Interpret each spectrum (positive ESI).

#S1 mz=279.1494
strong (>30%): 121.065 [C8H9O+] 159.092 [C10H11N2+] 279.149 [C18H19N2O+ precursor]
medium (5-30%): 93.070 [C7H9+] 105.070 [C8H9+]
Result: Ion C18H19N2O+, likely [M+H]+ of C18H18N2O; structure open. Likely class: Quinolines and derivatives. (p = 0.76). Retention 142 s.
Candidates for C18H18N2O [M+H]+, with the chance of each: 0.28 4-[2-(quinolin-2-ylmethylamino)ethyl]phenol, Oc1ccc(CCNCc2ccc3ccccc3n2)cc1 | 0.21 4-[2-[(2-methylquinolin-4-yl)amino]ethyl]phenol, Cc1cc(NCCc2ccc(O)cc2)c2ccccc2n1 | 0.51 not listed

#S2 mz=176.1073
strong (>30%): 176.107 [C11H14NO+ precursor]
medium (5-30%): 91.055 [C7H7+ (loss of C4H7NO)] 130.065 [C9H8N+ (loss of C2H6O)] 131.086 [C10H11+ (loss of CH3NO)] 159.081 [C11H11O+ (loss of NH3)]
weak (<5%): 85.053 98.060 [C5H8NO+ (loss of C6H6)] 117.070 [C9H9+ (loss of C2H5NO)] 125.003 129.070 [C10H9+ (loss of CH5NO)] 133.065 [C9H9O+ (loss of C2H5N)] 152.939 158.061 158.096 [C11H12N+ (loss of H2O)]
Result: Composition C11H14NO+; not identified further. (p = 1.00). Retention 154 s.

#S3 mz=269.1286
strong (>30%): 241.134 [C15H17N2O+ (loss of CO)] 269.128 [C16H17N2O2+ precursor]
medium (5-30%): 196.112 [C14H14N+ (loss of C2H3NO2)] 223.123 [C15H15N2+ (loss of CH2O2)]
Result: Ion C16H17N2O2+, likely [M+H]+ of C16H16N2O2; structure open. (p = 0.96). Retention 140 s.
Candidates for C16H16N2O2 [M+H]+, with the chance of each: 0.35 1-butyl-9H-pyrido[3,4-b]indole-3-carboxylic acid, CCCCc1nc(C(=O)O)cc2c1[nH]c1ccccc12 | 0.12 CC(C)Cc1nc(C(=O)O)cc2c1[nH]c1ccccc12 (in silico) | 0.53 not listed

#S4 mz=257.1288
strong (>30%): 201.139 [C13H17N2+ (loss of C2O2)] 229.134 [C14H17N2O+ (loss of CO)] 257.129 [C15H17N2O2+ precursor]
medium (5-30%): 82.066 [C5H8N+] 91.055 [C7H7+] 137.071 [C7H9N2O+] 138.079 [C7H10N2O+•] 166.074 174.128 [C12H16N+ (loss of C3HNO2)]
weak (<5%): 172.113 [C12H14N+ (loss of C3H3NO2)] 184.112 [C13H14N+ (loss of C2H3NO2)] 212.107 [C14H14NO+ (loss of CH3NO)]
Result: Composition C15H17N2O2+; not identified further. Likely class: Carboxylic acids and derivatives. (p = 0.99). Retention 144 s.

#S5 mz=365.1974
strong (>30%): 348.171 [C21H22N3O2+ (loss of NH3)] 365.198 [C21H25N4O2+ precursor]
medium (5-30%): 86.097 [C5H12N+] 183.092 [C12H11N2+] 195.092 [C13H11N2+] 207.092 [C14H11N2+] 209.107 [C14H13N2+] 224.118 [C14H14N3+] 236.118 252.115 [C15H14N3O+] 280.108 [C16H14N3O2+ (loss of C5H11N)]
weak (<5%): 208.099 [C14H12N2+•] 252.088 337.200
Result: Best ion formula, uncertain: C21H25N4O2+. (p = 0.59). Retention 146 s.

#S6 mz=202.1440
strong (>30%): 86.097 [C5H12N+] 132.102 [C6H14NO2+ (loss of C4H6O)]
medium (5-30%): 71.050 [C4H7O+]
Result: Ion C10H20NO3+, likely [M+H]+ of C10H19NO3; structure open. Likely class: Carboxylic acids and derivatives. (p = 1.00). Retention 144 s.

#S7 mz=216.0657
strong (>30%): 142.065 [C10H8N+ (loss of C2H2O3)] 170.060 [C11H8NO+ (loss of CH2O2)] 198.055 [C12H8NO2+ (loss of H2O)]
weak (<5%): 115.055 [C9H7+]
Result: Ion C12H10NO3+, likely [M+H]+ of C12H9NO3; structure open. (p = 0.96). Retention 147 s.

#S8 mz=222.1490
strong (>30%): 121.065 [C8H9O+]
medium (5-30%): 57.070 [C4H9+] 85.065 [C5H9O+] 138.092 [C8H12NO+ (loss of C5H8O)] 176.143 [C12H18N+ (loss of CH2O2)] 222.148 [C13H20NO2+ precursor]
Result: Composition C13H20NO2+; not identified further. Likely class: Phenols. (p = 1.00). Retention 148 s.

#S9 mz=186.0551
strong (>30%): 144.044 [C9H6NO+ (loss of C2H2O)] 186.055 [C11H8NO2+ precursor]
medium (5-30%): 116.050 [C8H6N+ (loss of C3H2O2)] 134.060
weak (<5%): 115.054 [C9H7+ (loss of C2HNO2)] 130.065 142.065 [C10H8N+ (loss of CO2)] 168.044 [C11H6NO+ (loss of H2O)]
Result: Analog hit: Indolelactic acid | O=C(O)C(O)Cc1c[nH]c2ccccc12 | [M+H-H2O]+ | delta -2.0157 | -H2. Ion formula C11H8NO2+. The link is tentative. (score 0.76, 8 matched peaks). Retention 155 s.

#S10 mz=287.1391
strong (>30%): 121.065 [C8H9O+] 245.129 [C14H17N2O2+ (loss of C2H2O)]
medium (5-30%): 83.061 [C4H7N2+] 86.097 [C5H12N+] 93.070 [C7H9+] 125.071 [C6H9N2O+] 130.066 [C9H8N+] 160.076 [C10H10NO+] 203.118 [C12H15N2O+ (loss of C4H4O2)] 204.102 [C12H14NO2+ (loss of C4H5NO)] 217.779 241.098 [C14H13N2O2+ (loss of C2H6O)]
weak (<5%): 128.107 [C7H14NO+] 287.139 [C16H19N2O3+ precursor]
Result: Composition C16H19N2O3+; not identified further. (p = 0.98). Retention 149 s.

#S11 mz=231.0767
strong (>30%): 185.071 [C11H9N2O+ (loss of CH2O2)] 231.077 [C12H11N2O3+ precursor]
medium (5-30%): 113.071 118.065 [C8H8N+] 130.065 [C9H8N+] 159.092 [C10H11N2+ (loss of C2O3)] 160.112 203.118
weak (<5%): 91.055 [C7H7+] 172.075 [C11H10NO+ (loss of CHNO2)] 188.071 [C11H10NO2+ (loss of HNCO)]
Result: Composition C12H11N2O3+; not identified further. (p = 0.98). Retention 143 s.

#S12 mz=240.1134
strong (>30%): 240.114 [C14H14N3O+ precursor]
medium (5-30%): 82.029 [C4H4NO+] 84.081 91.055 [C7H7+] 95.061 [C5H7N2+] 117.057 [C8H7N+•] 123.056 [C6H7N2O+] 141.066 149.059 [C7H7N3O+•] 195.092 [C13H11N2+ (loss of CH3NO)] 212.118 [C13H14N3+ (loss of CO)] 223.087 [C14H11N2O+ (loss of NH3)]
weak (<5%): 121.029 169.077 [C11H9N2+ (loss of C3H5NO)]
Result: Composition C14H14N3O+; not identified further. (p = 0.97). Retention 153 s.
Candidates for C14H13N3O [M+H]+, with the chance of each: 0.18 C#Cc1ccccc1NC(=O)c1cc(C)n(C)n1 (in silico) | 0.82 not listed

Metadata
Sample origin: Bacillus subtilis
Treatment: sulfadimethoxine
Study: ChemProp2-Xenobiotic Metabolism
Tags: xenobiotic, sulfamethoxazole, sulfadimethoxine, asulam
